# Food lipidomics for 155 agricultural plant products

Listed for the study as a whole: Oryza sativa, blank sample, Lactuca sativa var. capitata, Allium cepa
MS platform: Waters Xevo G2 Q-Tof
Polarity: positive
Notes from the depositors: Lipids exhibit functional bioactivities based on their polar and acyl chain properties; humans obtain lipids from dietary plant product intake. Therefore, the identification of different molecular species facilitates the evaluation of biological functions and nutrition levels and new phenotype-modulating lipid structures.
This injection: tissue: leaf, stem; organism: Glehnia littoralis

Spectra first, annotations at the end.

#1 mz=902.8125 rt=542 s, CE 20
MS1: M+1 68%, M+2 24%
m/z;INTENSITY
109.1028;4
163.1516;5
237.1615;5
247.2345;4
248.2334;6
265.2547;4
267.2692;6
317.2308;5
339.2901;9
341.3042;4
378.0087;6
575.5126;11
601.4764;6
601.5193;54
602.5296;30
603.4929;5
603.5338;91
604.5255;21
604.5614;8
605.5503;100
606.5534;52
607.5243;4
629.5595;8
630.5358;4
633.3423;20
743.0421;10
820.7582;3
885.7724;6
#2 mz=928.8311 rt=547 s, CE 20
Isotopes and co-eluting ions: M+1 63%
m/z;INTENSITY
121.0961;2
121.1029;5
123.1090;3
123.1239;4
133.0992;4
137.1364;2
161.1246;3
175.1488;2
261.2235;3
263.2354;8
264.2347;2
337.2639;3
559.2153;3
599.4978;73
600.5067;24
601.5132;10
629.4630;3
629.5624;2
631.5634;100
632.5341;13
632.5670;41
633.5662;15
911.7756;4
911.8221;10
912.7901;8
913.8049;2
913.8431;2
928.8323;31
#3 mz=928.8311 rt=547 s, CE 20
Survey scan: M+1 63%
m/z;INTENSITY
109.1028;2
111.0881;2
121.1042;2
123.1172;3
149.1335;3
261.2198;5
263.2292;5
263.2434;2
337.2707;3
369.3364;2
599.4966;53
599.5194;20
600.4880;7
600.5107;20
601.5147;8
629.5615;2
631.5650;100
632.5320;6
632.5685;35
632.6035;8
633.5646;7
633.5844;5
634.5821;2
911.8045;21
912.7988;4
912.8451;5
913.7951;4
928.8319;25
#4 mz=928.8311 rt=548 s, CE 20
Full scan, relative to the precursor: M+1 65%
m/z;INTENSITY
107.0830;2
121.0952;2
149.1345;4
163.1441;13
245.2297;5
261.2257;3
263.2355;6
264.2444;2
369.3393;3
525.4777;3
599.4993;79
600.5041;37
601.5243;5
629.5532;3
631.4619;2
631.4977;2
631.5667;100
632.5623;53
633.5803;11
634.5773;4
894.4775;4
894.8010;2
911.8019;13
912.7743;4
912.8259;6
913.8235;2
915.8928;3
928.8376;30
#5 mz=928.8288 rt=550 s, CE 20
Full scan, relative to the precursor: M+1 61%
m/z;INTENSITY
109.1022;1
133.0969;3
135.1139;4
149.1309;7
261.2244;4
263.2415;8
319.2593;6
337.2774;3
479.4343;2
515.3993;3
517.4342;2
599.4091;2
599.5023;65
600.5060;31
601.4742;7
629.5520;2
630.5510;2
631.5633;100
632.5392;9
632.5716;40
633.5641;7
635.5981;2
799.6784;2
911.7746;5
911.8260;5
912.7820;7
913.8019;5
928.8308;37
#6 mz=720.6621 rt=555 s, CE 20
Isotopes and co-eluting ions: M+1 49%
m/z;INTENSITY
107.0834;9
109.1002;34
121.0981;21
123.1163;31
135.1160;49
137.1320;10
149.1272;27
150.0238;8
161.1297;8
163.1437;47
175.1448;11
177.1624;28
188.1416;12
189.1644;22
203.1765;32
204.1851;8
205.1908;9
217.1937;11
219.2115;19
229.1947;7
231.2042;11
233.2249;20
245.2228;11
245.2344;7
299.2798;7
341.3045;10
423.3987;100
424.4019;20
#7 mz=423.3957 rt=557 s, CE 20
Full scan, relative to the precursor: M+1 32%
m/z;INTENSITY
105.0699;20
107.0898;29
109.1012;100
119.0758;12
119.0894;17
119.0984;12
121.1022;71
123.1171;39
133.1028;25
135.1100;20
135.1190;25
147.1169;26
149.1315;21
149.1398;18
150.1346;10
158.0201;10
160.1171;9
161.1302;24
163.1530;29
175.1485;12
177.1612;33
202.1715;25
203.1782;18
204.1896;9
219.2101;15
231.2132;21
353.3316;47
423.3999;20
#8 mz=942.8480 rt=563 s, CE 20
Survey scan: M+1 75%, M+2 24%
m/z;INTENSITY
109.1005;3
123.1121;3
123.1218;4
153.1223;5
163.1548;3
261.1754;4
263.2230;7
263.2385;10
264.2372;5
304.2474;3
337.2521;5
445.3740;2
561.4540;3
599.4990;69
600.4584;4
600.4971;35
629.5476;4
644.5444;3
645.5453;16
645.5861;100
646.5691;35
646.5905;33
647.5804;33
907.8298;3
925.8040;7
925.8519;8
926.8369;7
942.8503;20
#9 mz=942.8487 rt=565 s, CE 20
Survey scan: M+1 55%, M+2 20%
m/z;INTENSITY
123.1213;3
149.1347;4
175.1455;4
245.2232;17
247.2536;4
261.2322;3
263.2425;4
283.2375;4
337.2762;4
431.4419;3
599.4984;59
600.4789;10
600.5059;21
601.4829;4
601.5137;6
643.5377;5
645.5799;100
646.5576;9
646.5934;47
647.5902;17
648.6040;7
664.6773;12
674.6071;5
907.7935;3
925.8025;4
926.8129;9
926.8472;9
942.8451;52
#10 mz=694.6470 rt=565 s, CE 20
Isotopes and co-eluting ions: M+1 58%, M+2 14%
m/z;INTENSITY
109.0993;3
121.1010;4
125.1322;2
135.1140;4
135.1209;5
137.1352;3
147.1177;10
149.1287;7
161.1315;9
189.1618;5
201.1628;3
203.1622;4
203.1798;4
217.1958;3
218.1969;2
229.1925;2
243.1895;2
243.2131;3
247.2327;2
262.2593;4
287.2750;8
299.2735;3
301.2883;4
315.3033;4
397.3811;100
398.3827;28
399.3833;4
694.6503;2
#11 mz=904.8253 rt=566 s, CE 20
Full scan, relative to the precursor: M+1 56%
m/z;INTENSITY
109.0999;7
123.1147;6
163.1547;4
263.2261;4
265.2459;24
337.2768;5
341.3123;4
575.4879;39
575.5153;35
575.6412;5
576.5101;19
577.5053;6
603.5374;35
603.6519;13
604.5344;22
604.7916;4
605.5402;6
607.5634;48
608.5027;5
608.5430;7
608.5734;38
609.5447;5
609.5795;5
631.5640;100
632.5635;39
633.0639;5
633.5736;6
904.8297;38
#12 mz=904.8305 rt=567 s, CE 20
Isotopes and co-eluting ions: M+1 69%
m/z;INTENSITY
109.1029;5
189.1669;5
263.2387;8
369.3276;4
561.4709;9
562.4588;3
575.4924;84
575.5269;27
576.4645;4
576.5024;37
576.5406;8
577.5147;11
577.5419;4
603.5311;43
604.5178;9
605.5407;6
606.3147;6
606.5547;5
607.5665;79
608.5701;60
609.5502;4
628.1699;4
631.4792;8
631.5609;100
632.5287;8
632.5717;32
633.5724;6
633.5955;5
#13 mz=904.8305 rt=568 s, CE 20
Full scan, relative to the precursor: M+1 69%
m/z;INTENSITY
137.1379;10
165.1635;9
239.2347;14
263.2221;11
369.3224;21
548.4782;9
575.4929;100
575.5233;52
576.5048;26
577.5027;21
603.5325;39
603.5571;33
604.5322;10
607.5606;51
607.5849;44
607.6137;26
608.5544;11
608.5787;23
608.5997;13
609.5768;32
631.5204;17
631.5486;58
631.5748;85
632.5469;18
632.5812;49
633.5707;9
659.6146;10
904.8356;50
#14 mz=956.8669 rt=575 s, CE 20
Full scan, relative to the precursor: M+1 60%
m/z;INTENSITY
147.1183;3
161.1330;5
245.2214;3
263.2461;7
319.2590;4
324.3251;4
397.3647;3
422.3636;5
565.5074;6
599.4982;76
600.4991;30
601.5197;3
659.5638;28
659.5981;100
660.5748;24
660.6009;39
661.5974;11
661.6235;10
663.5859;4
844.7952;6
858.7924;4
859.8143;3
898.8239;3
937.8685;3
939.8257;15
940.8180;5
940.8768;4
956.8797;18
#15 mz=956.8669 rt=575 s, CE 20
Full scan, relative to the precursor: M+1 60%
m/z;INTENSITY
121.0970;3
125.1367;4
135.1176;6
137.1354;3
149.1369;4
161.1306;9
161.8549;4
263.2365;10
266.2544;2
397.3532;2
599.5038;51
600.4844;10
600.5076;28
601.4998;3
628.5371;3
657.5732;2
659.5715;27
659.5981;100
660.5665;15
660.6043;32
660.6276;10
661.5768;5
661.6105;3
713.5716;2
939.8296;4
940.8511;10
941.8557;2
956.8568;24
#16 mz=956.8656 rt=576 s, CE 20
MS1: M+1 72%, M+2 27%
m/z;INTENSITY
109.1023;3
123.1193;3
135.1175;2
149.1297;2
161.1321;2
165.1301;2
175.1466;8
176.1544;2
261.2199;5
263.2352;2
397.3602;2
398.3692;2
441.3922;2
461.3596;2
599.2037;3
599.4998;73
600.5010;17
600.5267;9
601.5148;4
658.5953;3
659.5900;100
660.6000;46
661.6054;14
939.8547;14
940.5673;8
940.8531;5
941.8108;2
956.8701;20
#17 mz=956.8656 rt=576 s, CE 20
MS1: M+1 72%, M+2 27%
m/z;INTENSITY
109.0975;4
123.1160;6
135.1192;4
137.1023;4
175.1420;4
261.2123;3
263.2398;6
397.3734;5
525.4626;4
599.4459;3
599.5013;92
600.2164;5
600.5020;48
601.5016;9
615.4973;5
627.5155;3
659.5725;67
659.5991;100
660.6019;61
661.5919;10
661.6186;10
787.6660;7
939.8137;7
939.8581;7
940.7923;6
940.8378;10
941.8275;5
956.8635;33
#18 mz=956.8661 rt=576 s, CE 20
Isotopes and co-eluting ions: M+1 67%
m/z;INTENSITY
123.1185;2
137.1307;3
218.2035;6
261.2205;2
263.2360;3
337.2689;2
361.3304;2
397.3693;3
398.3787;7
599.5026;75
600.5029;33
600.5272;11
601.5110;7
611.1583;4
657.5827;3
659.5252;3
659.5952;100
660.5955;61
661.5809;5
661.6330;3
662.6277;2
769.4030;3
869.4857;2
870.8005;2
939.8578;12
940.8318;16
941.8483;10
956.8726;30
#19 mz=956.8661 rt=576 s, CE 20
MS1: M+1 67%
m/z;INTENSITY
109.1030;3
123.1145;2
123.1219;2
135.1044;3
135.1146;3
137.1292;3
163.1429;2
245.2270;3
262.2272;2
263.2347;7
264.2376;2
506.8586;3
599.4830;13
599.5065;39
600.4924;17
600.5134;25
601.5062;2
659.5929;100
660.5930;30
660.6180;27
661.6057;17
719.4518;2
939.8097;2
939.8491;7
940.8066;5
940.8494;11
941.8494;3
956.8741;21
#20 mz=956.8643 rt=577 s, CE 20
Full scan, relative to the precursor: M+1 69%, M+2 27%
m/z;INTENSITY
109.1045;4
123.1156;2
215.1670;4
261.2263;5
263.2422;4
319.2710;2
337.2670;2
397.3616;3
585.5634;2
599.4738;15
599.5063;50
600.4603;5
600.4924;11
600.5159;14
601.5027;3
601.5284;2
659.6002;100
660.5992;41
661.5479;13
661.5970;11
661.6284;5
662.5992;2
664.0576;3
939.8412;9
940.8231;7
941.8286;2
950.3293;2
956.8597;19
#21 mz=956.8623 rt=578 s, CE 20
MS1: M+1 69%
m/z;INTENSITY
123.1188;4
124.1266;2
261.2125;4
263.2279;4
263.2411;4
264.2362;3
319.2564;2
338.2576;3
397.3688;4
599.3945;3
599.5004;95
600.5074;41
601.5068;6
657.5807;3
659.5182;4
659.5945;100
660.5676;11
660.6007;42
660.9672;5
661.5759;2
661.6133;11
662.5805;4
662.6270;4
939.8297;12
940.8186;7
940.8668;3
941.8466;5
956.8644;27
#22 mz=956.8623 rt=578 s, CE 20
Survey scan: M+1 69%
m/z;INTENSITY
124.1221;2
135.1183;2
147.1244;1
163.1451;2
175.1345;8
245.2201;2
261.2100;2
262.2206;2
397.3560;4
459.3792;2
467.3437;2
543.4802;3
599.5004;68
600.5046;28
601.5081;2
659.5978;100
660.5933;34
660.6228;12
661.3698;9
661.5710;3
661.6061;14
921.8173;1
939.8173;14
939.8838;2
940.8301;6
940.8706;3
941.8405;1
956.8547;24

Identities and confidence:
1 (902.8125): Ion formula C57H108NO6+; adduct and structure open.
Peak assignments: m/z 267.2692 C18H35O+; m/z 317.2308 C17H33O5+; m/z 339.2901 C21H39O3+; m/z 601.5193 C39H69O4+; m/z 602.5296 C39H70O4+•; m/z 603.5338 C39H71O4+; m/z 604.5255 C38H70NO4+; m/z 604.5614 C39H74NO3+; m/z 605.5503 C39H73O4+
2 (928.8311): Lipid: TG 56:4 (C59H106O6, [M+NH4]+). Sum composition; the individual chains are not resolved.
Peak assignments: m/z 263.2354 C18H31O+; m/z 600.5067 C39H68O4+•; m/z 631.5634 C41H75O4+; m/z 632.5341 C40H72O5+•; m/z 928.8323 C59H110NO6+ precursor
3 (928.8311): [M+NH4]+ of TG 56:4, C59H106O6 (rule-based lipid annotation).
Peak assignments: m/z 261.2198 C18H29O+; m/z 599.5194 C36H71O6+; m/z 600.5107 C39H68O4+•; m/z 631.5650 C41H75O4+; m/z 633.5844 C41H77O4+; m/z 911.8045 C59H107O6+ (loss of NH3); m/z 912.7988 C58H106NO6+ (loss of CH4); m/z 928.8319 C59H110NO6+ precursor
4 (928.8311): Ion formula C59H110NO6+; adduct and structure open. Likely class: Glycerolipids.
Peak assignments: m/z 263.2355 C18H31O+; m/z 599.4993 C39H67O4+; m/z 631.5667 C41H75O4+; m/z 632.5623 C40H74NO4+; m/z 633.5803 C41H77O4+; m/z 911.8019 C59H107O6+ (loss of NH3); m/z 928.8376 C59H110NO6+ precursor
5 (928.8288): [M+NH4]+ of TG 56:4, C59H106O6 (rule-based lipid annotation). Sum composition; the individual chains are not resolved.
Peak assignments: m/z 599.5023 C39H67O4+; m/z 631.5633 C41H75O4+; m/z 632.5716 C41H76O4+•; m/z 928.8308 C59H110NO6+ precursor
6 (720.6621): C49H86NO2+; most likely C49H82O2 as [M+NH4]+. No structure assigned.
Ranked candidates for C49H82O2 [M+NH4]+: 11% C=C(CCC(C)C1CCC2(C)C3CCC4C(C)(C)C(OC(=O)CCCCCCCC=CCC=CCCCCC)CCC45CC35CCC12C)C(C)C; 89% not listed
Peak assignments: m/z 109.1002 C8H13+; m/z 123.1163 C9H15+; m/z 135.1160 C10H15+; m/z 137.1320 C10H17+; m/z 177.1624 C13H21+; m/z 189.1644 C14H21+; m/z 217.1937 C16H25+; m/z 219.2115 C16H27+; m/z 229.1947 C17H25+; m/z 233.2249 C17H29+; m/z 423.3987 C31H51+
7 (423.3957): Ion formula C31H51+; adduct and structure open. May be an in-source fragment.
Peak assignments: m/z 105.0699 C8H9+; m/z 109.1012 C8H13+; m/z 123.1171 C9H15+; m/z 147.1169 C11H15+; m/z 149.1315 C11H17+; m/z 175.1485 C13H19+; m/z 202.1715 C15H22+•; m/z 203.1782 C15H23+; m/z 219.2101 C16H27+; m/z 423.3999 C31H51+ precursor
8 (942.8480): Ion formula C60H112NO6+; adduct and structure open.
Peak assignments: m/z 263.2230 C14H31O4+; m/z 263.2385 C18H31O+; m/z 337.2521 C24H33O+; m/z 599.4990 C39H67O4+; m/z 600.4971 C38H66NO4+; m/z 645.5453 C41H73O5+; m/z 647.5804 C41H77NO4+•; m/z 942.8503 C60H112NO6+ precursor
9 (942.8487): Ion formula C60H112NO6+; adduct and structure open.
Peak assignments: m/z 599.4984 C39H67O4+; m/z 645.5799 C42H77O4+; m/z 646.5934 C38H80NO6+; m/z 664.6773 C47H86N+; m/z 674.6071 C43H80NO4+; m/z 926.8129 C59H108NO6+ (loss of CH4); m/z 942.8451 C60H112NO6+ precursor
10 (694.6470): Ion formula C47H84NO2+; adduct and structure open.
Peak assignments: m/z 147.1177 C11H15+; m/z 161.1315 C12H17+; m/z 287.2750 C21H35+; m/z 315.3033 C23H39+; m/z 397.3811 C29H49+; m/z 694.6503 C47H84NO2+ precursor
11 (904.8253): Ion formula C57H110NO6+; adduct and structure open.
Peak assignments: m/z 109.0999 C8H13+; m/z 575.4879 C36H65NO4+•; m/z 576.5101 C37H68O4+•; m/z 603.5374 C39H71O4+; m/z 607.5634 C39H75O4+; m/z 609.5447 C38H73O5+; m/z 631.5640 C41H75O4+; m/z 632.5635 C40H74NO4+; m/z 904.8297 C57H110NO6+ precursor
12 (904.8305): Ion formula C57H110NO6+; adduct and structure open.
Peak assignments: m/z 575.4924 C36H65NO4+•; m/z 577.5147 C37H69O4+; m/z 603.5311 C39H71O4+; m/z 607.5665 C39H75O4+; m/z 631.5609 C41H75O4+; m/z 632.5717 C41H76O4+•
13 (904.8305): Ion formula C57H110NO6+; adduct and structure open.
Peak assignments: m/z 165.1635 C12H21+; m/z 263.2221 C14H31O4+; m/z 575.4929 C36H65NO4+•; m/z 575.5233 C34H71O6+; m/z 577.5027 C36H67NO4+•; m/z 603.5325 C39H71O4+; m/z 603.5571 C36H75O6+; m/z 604.5322 C38H70NO4+; m/z 608.5997 C39H78NO3+; m/z 609.5768 C39H77O4+; m/z 631.5486 C40H73NO4+•; m/z 632.5812 C37H78NO6+; m/z 659.6146 C40H83O6+; m/z 904.8356 C57H110NO6+ precursor
14 (956.8669): Ion formula C61H114NO6+; adduct and structure open.
Peak assignments: m/z 161.1330 C12H17+; m/z 422.3636 C26H48NO3+; m/z 659.5638 C42H75O5+; m/z 659.5981 C43H79O4+; m/z 661.5974 C42H79NO4+•; m/z 844.7952 C58H102NO2+
15 (956.8669): C61H114NO6+; most likely C61H110O6 as [M+NH4]+. No structure assigned.
Peak assignments: m/z 135.1176 C10H15+; m/z 263.2365 C18H31O+; m/z 599.5038 C39H67O4+; m/z 600.5076 C39H68O4+•; m/z 659.5981 C43H79O4+; m/z 660.5665 C42H76O5+•; m/z 660.6276 C43H82NO3+; m/z 661.5768 C42H77O5+; m/z 939.8296 C61H111O6+ (loss of NH3); m/z 940.8511 C61H112O6+•; m/z 956.8568 C61H114NO6+ precursor
16 (956.8656): [M+NH4]+ of TG 58:4, C61H110O6 (rule-based lipid annotation).
Peak assignments: m/z 261.2199 C18H29O+; m/z 599.4998 C39H67O4+; m/z 660.6000 C43H80O4+•; m/z 939.8547 C61H113NO5+•; m/z 956.8701 C61H114NO6+ precursor
17 (956.8656): Ion formula C61H114NO6+; adduct and structure open.
Peak assignments: m/z 123.1160 C9H15+; m/z 599.5013 C39H67O4+; m/z 600.5020 C38H66NO4+; m/z 615.4973 C39H67O5+; m/z 659.5991 C43H79O4+; m/z 660.6019 C43H80O4+•; m/z 940.8378 C60H110NO6+ (loss of CH4); m/z 956.8635 C61H114NO6+ precursor
18 (956.8661): Ion formula C61H114NO6+; adduct and structure open. Likely class: Glycerolipids.
Peak assignments: m/z 398.3787 C28H48N+; m/z 599.5026 C39H67O4+; m/z 659.5952 C43H79O4+; m/z 660.5955 C42H78NO4+; m/z 939.8578 C61H113NO5+•; m/z 940.8318 C60H110NO6+ (loss of CH4); m/z 956.8726 C61H114NO6+ precursor
19 (956.8661): Ion formula C61H114NO6+; adduct and structure open.
Peak assignments: m/z 263.2347 C18H31O+; m/z 599.5065 C39H67O4+; m/z 600.5134 C39H68O4+•; m/z 659.5929 C43H79O4+; m/z 660.5930 C42H78NO4+; m/z 940.8494 C61H112O6+•; m/z 956.8741 C61H114NO6+ precursor
20 (956.8643): triacylglycerol; TG 58:4; C61H110O6; [M+NH4]+.
Peak assignments: m/z 599.5063 C39H67O4+; m/z 600.5159 C35H70NO6+; m/z 659.6002 C43H79O4+; m/z 661.5970 C42H79NO4+•; m/z 939.8412 C61H111O6+ (loss of NH3); m/z 956.8597 C61H114NO6+ precursor
21 (956.8623): Lipid: TG 58:4 (C61H110O6, [M+NH4]+).
Peak assignments: m/z 397.3688 C25H49O3+; m/z 599.5004 C39H67O4+; m/z 600.5074 C39H68O4+•; m/z 659.5945 C43H79O4+; m/z 660.5676 C42H76O5+•; m/z 661.6133 C43H81O4+; m/z 939.8297 C61H111O6+ (loss of NH3); m/z 956.8644 C61H114NO6+ precursor
22 (956.8623): Ion formula C61H114NO6+; adduct and structure open.
Peak assignments: m/z 599.5004 C39H67O4+; m/z 659.5978 C43H79O4+; m/z 660.5933 C42H78NO4+; m/z 940.8301 C60H110NO6+ (loss of CH4); m/z 956.8547 C61H114NO6+ precursor
